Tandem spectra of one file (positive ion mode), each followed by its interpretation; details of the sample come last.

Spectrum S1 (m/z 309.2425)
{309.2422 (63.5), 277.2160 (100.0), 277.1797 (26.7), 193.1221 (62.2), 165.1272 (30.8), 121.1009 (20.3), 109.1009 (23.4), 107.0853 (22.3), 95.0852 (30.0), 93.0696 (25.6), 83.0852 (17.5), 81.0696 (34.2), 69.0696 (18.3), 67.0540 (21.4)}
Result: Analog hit: FA 18:3;O | [M+H]+ | delta +14.0157 | +CH2. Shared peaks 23, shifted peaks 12. Likely C19H32O3, observed as [M+H]+. Treat the relationship as a lead only. Observed at 10.4 min.

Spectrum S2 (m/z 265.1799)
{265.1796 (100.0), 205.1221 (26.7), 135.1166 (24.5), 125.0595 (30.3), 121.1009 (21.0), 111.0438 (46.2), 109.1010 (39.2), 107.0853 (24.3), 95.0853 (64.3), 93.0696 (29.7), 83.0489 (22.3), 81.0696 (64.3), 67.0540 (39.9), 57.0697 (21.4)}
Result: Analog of b-Caryophyllene oxide (C=C1CCC2OC2(C)CCC2C1CC2(C)C); mass difference +43.9898, +CO2. 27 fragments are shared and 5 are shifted. Likely C16H24O3, observed as [M+H]+. Suggests a carboxyl group added. The scaffold is a hypothesis. Observed at 9.3 min.

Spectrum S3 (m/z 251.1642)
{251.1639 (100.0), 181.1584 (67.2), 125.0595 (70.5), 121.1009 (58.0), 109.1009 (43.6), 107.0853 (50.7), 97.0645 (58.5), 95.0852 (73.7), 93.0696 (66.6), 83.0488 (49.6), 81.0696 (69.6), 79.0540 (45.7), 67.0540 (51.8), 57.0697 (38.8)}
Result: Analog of 4,4a-Dimethyl-6-prop-1-en-2-yl-1,3,4,5,6,7-hexahydronaphthalen-2-one (C=C(C)C1CC=C2CC(=O)CC(C)C2(C)C1); mass difference +31.9898, +O2. (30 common, 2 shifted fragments) Formula C15H22O3, [M+H]+. Treat the relationship as a lead only. Observed at 9.8 min.

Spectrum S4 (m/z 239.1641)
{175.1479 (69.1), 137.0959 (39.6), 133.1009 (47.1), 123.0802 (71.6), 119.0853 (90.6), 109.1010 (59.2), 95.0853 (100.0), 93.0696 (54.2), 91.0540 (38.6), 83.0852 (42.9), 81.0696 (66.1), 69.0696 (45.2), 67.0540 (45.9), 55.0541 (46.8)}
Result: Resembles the [M+H-H2O]+ spectrum of FA 13:1;O2 (m/z 227.1642); the precursor differs by +C. (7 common, 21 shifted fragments) That gives C14H23O3+. Treat the relationship as a lead only. Observed at 9.6 min.

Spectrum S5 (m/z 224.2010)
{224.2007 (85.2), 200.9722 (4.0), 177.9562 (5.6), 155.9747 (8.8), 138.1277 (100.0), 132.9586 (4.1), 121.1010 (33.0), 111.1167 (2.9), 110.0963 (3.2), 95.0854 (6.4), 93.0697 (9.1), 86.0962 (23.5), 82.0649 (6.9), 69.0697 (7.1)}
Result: Ion C14H26NO+, likely [M+H]+ of C14H25NO; structure open. (p = 0.86). Observed at 10.1 min.

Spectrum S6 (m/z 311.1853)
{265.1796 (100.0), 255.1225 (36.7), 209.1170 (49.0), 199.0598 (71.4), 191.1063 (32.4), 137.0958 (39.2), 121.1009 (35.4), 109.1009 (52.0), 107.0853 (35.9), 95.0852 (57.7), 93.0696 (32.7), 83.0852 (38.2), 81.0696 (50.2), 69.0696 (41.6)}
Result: Ion formula probably C17H27O5+. (p = 0.89). Observed at 9.3 min.

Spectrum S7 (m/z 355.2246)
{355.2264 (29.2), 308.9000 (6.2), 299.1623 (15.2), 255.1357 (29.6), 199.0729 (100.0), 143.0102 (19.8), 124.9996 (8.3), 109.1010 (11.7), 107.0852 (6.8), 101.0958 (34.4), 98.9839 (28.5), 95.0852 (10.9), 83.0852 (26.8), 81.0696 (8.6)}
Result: Ion C16H36O6P+, likely [M+H]+ of C16H35O6P; structure open. Likely class: Organic phosphoric acids and derivatives. (p = 0.96). Observed at 10.1 min.
Ranked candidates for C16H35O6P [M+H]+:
  CCCCOCCOP(=O)(OCCCC)OCCOCCCC (in silico): 0.22
  not listed: 0.78

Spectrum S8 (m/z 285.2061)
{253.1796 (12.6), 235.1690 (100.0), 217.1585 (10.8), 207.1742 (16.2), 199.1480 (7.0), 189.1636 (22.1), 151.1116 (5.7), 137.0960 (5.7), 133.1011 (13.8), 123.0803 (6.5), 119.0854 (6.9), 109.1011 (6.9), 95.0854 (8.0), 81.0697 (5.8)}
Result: Ion C16H29O4+, likely [M+H]+ of C16H28O4; structure open. (p = 0.86). Observed at 9.7 min.

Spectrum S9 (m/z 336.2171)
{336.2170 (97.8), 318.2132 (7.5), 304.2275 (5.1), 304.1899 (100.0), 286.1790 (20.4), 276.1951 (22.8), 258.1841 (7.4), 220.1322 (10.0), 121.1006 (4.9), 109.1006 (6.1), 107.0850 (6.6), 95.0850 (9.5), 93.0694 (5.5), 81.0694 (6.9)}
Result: Ion formula C19H30NO4+; adduct and structure open. (p = 1.00). Observed at 10.1 min.
Ranked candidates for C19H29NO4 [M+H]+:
  CCCC(=O)C1=C(N2CCCCC2)CC(C)(C)C(C(=O)OC)C1=O: 0.30
  methyl 7-[5-(3-oxooct-1-enyl)-1,3-oxazol-4-yl]heptanoate, CCCCCC(=O)C=Cc1ocnc1CCCCCCC(=O)OC: 0.24
  not listed: 0.46

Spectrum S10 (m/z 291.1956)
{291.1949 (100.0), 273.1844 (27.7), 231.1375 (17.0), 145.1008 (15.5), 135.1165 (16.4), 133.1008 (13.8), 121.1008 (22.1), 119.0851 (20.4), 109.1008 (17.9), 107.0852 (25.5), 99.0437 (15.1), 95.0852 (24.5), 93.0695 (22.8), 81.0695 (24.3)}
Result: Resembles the [M+H-2H2O]+ spectrum of FA 18:2;O3 (m/z 293.2111); the precursor differs by -H2. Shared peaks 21, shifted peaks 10. Ion formula C18H27O3+. The scaffold is a hypothesis. Observed at 9.9 min.

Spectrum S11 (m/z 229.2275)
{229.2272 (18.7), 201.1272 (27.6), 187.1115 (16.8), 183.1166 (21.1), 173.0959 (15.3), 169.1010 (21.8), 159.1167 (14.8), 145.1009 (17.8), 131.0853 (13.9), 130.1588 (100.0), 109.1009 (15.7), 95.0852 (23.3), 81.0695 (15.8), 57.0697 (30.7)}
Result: Ion C13H29N2O+, likely [M+H]+ of C13H28N2O; structure open. (p = 0.99). Observed at 9.5 min.

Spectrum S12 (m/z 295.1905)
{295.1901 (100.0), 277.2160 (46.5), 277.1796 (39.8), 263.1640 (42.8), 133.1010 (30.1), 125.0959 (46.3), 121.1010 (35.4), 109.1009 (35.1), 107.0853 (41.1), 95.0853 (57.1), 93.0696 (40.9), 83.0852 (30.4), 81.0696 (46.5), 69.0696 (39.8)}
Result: Ion formula C17H27O4+; adduct and structure open. (p = 0.99). Observed at 9.4 min.

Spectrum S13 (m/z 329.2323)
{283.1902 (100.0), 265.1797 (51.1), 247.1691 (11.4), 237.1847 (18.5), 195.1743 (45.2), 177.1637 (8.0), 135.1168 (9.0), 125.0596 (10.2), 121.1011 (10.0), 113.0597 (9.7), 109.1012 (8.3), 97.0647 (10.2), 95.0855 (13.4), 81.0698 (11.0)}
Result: Ion C18H33O5+, likely [M+H]+ of C18H32O5; structure open. (p = 0.89). Observed at 10.1 min.

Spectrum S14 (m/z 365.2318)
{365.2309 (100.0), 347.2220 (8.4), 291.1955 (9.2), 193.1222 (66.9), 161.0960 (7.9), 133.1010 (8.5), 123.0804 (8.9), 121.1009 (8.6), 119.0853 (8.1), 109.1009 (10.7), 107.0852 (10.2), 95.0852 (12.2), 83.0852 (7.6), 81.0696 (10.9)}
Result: Ion formula C21H33O5+; adduct and structure open. (p = 0.95). Observed at 9.3 min.

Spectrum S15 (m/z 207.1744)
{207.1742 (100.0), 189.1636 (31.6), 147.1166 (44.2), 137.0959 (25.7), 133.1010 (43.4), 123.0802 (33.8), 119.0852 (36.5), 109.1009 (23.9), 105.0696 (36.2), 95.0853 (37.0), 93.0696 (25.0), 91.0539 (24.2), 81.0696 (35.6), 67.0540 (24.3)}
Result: Ion formula C14H23O+; adduct and structure open. (p = 1.00). Observed at 9.7 min.

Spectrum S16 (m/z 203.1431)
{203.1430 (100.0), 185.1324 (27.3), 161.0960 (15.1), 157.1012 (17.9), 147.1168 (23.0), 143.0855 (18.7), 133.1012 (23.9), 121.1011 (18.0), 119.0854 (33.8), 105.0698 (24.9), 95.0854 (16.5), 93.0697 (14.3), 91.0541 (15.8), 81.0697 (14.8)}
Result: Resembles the [M+H-H2O]+ spectrum of 8a-methyl-3,5-dimethylidene-dodecahydronaphtho[2,3-b]furan-2-one (C=C1C(=O)OC2CC3(C)CCCC(=C)C3CC12, m/z 215.1430); the precursor differs by -C. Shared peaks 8, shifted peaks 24. That gives C14H19O+. The formula is firmer than the structure. Observed at 9.4 min.

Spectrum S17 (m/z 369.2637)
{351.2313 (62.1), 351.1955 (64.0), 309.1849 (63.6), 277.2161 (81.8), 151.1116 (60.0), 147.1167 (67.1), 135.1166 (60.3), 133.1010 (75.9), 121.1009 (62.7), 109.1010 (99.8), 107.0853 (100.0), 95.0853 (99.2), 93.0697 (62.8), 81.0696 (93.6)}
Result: Ion formula C21H37O5+; adduct and structure open. (p = 0.99). Observed at 9.9 min.

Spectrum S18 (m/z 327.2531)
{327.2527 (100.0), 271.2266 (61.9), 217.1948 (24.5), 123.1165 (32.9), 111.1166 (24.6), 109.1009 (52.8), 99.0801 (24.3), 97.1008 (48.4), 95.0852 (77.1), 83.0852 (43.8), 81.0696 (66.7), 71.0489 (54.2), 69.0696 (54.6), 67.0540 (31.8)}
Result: Level 3: related to MG 18:1, with -C2H6 (-30.0470 Da). (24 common, 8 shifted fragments) Likely C19H34O4, observed as [M+H]+. The formula is firmer than the structure. Observed at 9.5 min.

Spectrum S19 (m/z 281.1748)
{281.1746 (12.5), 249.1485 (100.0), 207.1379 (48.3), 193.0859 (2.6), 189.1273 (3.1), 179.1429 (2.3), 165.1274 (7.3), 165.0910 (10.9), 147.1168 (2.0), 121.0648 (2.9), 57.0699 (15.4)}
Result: Ion formula C16H25O4+; adduct and structure open. (p = 1.00). Observed at 9.2 min.

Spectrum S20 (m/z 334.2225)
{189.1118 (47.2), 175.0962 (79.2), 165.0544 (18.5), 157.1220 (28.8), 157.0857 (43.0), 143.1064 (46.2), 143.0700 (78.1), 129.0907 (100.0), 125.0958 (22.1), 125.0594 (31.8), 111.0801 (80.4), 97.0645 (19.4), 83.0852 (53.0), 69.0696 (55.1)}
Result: Ion C16H32NO6+, likely [M+NH4]+ of C16H28O6; structure open. (p = 0.96). Observed at 9.4 min.

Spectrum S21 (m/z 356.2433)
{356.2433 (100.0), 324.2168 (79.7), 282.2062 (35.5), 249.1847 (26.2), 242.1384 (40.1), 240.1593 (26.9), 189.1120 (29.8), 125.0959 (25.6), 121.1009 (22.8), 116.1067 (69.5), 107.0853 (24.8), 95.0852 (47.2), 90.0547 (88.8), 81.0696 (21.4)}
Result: Ion C19H34NO5+, likely [M+H]+ of C19H33NO5; structure open. (p = 0.92). Observed at 8.9 min.

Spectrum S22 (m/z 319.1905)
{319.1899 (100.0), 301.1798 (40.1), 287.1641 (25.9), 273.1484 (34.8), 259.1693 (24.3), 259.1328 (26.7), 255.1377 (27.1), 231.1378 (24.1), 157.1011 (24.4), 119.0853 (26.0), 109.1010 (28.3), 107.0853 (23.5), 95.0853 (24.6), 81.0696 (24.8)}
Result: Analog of parthenolide (C=C1C(=O)OC2C1CCC(C)=CCCC1(C)OC21); mass difference +70.0419, +C4H6O. 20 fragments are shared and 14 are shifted. Ion C19H27O4+, neutral C19H26O4. The formula is firmer than the structure. Observed at 9.1 min.

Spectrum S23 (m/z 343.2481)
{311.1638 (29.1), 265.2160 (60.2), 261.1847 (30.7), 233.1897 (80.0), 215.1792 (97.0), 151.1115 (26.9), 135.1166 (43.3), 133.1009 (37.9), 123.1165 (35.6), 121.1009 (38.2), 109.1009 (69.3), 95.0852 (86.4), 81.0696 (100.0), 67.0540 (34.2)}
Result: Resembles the [M+H]+ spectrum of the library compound (O=C(O)CCCCCCCCCCC(=O)CCCCC(=O)O, m/z 315.2166); the precursor differs by +C2H4. 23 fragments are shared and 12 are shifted. That gives C19H34O5 ([M+H]+). The link is tentative. Observed at 10.3 min.

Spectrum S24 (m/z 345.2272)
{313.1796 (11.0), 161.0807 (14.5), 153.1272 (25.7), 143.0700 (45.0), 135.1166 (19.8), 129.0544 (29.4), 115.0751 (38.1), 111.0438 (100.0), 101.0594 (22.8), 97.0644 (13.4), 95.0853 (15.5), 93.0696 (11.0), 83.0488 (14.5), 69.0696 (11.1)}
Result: Ion C18H33O6+, likely [M+H]+ of C18H32O6; structure open. (p = 0.97). Observed at 10.2 min.

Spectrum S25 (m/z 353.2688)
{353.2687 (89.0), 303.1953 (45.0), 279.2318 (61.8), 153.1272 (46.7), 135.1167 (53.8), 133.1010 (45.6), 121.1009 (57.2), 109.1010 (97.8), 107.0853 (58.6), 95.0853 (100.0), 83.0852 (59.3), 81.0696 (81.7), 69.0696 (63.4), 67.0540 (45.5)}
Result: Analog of FA 18:2;O; mass difference +56.0262, +C3H4O. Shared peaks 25, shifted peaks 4. Formula C21H36O4, [M+H]+. Treat the relationship as a lead only. Observed at 10.0 min.

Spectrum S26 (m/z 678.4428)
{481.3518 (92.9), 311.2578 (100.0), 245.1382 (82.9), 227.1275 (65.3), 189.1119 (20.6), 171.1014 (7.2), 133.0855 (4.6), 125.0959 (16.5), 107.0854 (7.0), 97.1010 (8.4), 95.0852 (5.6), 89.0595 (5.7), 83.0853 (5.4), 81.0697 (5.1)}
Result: Ion C34H64NO12+, likely [M+NH4]+ of C34H60O12; structure open. (p = 0.95). Observed at 10.4 min.

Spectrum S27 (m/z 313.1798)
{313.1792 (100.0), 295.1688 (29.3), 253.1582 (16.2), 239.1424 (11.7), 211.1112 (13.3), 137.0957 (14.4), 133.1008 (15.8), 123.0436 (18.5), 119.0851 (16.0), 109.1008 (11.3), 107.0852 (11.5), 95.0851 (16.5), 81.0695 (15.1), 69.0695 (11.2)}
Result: Ion formula C20H25O3+; adduct and structure open. (p = 1.00). Observed at 9.4 min.

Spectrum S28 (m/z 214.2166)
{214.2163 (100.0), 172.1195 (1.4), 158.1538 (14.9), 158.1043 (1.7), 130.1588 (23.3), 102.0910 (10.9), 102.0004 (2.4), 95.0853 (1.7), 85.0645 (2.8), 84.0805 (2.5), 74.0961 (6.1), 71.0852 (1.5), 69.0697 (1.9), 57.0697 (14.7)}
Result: Ion C13H28NO+, likely [M+H]+ of C13H27NO; structure open. (p = 0.99). Observed at 10.0 min.
Ranked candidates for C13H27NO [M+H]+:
  N,N-dibutylpentanamide, CCCCC(=O)N(CCCC)CCCC: 0.17
  not listed: 0.83

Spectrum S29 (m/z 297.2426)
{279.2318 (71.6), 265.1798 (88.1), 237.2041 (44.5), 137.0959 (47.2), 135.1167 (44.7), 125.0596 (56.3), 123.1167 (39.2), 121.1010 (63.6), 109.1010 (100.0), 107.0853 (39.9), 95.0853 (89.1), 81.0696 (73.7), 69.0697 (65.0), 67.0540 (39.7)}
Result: Ion formula C18H33O3+; adduct and structure open. (p = 1.00). Observed at 10.0 min.
Ranked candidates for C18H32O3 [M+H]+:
  4-(13-hydroxytridecyl)-2-methyl-2H-furan-5-one, CC1C=C(CCCCCCCCCCCCCO)C(=O)O1: 0.04
  4-hydroxy-5-methyl-3-tridecylideneoxolan-2-one, CCCCCCCCCCCCC=C1C(=O)OC(C)C1O: 0.04
  not listed: 0.92

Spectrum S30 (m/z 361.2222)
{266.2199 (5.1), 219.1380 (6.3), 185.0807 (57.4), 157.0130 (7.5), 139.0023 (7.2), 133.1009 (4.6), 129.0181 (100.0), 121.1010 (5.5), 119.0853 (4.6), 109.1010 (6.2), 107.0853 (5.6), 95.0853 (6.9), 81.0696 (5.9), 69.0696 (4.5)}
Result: [M+H]+ of C18H32O7: Tributyl citrate, CCCCOC(=O)CC(O)(CC(=O)OCCCC)C(=O)OCCCC, or an isomer much like it. (p = 0.95). Observed at 10.4 min.
Ranked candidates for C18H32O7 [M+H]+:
  Tributyl citrate, CCCCOC(=O)CC(O)(CC(=O)OCCCC)C(=O)OCCCC: 0.28
  tris(2-methylpropyl) 2-hydroxypropane-1,2,3-tricarboxylate, CC(C)COC(=O)CC(O)(CC(=O)OCC(C)C)C(=O)OCC(C)C: 0.04
  not listed: 0.68

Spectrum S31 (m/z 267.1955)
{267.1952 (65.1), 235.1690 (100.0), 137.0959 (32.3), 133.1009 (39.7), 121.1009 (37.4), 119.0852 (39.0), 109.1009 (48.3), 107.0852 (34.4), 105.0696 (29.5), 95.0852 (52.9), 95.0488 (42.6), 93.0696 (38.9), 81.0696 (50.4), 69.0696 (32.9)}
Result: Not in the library, but it fragments like b-Caryophyllene oxide (C=C1CCC2OC2(C)CCC2C1CC2(C)C) offset by +46.0055 = +CH2O2. 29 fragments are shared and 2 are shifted. That gives C16H26O3 ([M+H]+). The scaffold is a hypothesis. Observed at 9.4 min.

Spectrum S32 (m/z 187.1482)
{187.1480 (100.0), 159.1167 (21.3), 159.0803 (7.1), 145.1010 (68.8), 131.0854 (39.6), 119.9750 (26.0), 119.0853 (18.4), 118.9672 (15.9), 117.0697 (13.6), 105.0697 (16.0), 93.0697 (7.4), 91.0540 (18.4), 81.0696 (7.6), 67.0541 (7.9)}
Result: Ion formula C14H19+; adduct and structure open. (p = 1.00). Observed at 9.7 min.

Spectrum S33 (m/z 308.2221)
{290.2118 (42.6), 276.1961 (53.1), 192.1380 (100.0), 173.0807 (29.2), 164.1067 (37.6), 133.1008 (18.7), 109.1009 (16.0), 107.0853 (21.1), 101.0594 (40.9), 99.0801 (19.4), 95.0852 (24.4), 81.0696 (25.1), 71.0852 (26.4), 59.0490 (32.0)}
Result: Ion formula C18H30NO3+; adduct and structure open. (p = 0.97). Observed at 9.7 min.

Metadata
Mass spectrometer: Orbitrap Fusion Lumos
Study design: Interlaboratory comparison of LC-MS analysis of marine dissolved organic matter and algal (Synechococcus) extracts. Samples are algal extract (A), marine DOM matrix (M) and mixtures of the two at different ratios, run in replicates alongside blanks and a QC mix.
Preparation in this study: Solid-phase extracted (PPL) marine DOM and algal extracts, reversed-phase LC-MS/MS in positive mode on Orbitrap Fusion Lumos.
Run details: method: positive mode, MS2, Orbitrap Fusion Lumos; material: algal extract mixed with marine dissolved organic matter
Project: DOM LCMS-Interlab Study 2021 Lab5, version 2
